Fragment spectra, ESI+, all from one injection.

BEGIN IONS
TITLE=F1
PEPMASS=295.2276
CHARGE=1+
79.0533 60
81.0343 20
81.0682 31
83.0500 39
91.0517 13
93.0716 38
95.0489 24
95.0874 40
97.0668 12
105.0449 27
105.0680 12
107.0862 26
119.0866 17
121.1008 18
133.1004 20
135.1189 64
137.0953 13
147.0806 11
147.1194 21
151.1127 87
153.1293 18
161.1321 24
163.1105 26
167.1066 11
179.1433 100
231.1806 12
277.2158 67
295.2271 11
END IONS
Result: Composition C18H31O3+; not identified further. tR 4.0 min.

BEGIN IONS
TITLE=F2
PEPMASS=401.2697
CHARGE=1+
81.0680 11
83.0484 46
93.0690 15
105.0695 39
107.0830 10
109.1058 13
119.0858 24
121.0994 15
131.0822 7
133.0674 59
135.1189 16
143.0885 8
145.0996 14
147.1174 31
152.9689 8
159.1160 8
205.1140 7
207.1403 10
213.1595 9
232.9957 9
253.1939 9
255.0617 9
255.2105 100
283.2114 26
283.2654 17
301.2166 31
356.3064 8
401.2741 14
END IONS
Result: Composition C25H37O4+; not identified further. tR 3.9 min.

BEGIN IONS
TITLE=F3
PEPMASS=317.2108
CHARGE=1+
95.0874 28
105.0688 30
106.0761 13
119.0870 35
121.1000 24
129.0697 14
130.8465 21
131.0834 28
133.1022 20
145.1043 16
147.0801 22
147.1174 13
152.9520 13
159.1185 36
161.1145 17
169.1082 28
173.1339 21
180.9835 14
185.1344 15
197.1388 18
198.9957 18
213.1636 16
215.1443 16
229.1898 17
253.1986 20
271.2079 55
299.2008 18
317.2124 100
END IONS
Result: Composition C20H29O3+; not identified further. tR 4.0 min.
Candidates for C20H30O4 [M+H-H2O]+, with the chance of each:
- CC1C2=CC(=O)OC2(O)CC2C1CCC1C(C)(C)CCC(O)C21C: 19%
- none of these: 81%

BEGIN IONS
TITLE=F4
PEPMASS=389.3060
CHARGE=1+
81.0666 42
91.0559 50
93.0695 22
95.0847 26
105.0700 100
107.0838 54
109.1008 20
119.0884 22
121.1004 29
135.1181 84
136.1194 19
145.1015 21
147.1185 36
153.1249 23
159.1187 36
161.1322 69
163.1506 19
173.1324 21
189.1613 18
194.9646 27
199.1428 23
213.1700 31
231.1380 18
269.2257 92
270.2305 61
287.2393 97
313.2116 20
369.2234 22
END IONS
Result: Composition C25H41O3+; not identified further. tR 4.0 min.

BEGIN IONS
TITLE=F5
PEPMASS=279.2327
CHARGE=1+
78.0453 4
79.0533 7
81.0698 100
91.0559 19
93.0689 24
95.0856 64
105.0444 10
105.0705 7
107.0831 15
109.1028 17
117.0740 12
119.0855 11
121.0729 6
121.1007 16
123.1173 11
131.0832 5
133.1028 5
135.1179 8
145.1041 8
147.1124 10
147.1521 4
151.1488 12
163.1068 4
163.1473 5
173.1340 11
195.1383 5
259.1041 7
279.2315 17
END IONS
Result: Composition C18H31O2+; not identified further. tR 3.9 min.

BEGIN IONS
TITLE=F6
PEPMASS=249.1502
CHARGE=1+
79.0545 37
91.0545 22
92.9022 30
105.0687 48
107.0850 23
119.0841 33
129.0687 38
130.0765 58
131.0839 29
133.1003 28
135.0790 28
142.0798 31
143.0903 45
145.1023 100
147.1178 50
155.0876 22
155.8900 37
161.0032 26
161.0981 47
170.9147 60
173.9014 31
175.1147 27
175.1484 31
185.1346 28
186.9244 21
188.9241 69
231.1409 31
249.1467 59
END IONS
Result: Composition C15H21O3+; not identified further. tR 3.0 min.

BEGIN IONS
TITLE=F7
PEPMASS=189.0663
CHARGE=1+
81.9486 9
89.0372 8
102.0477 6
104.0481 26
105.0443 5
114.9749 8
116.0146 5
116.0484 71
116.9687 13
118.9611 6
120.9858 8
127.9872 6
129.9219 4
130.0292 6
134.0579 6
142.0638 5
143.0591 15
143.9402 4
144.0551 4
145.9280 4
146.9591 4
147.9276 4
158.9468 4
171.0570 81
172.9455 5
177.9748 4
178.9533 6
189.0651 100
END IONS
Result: Ion C10H9N2O2+, likely [M+H]+ of C10H8N2O2; structure open. tR 1.6 min.

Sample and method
MS platform: Maxis II HD Bruker q-TOF
Run type: standard
Title: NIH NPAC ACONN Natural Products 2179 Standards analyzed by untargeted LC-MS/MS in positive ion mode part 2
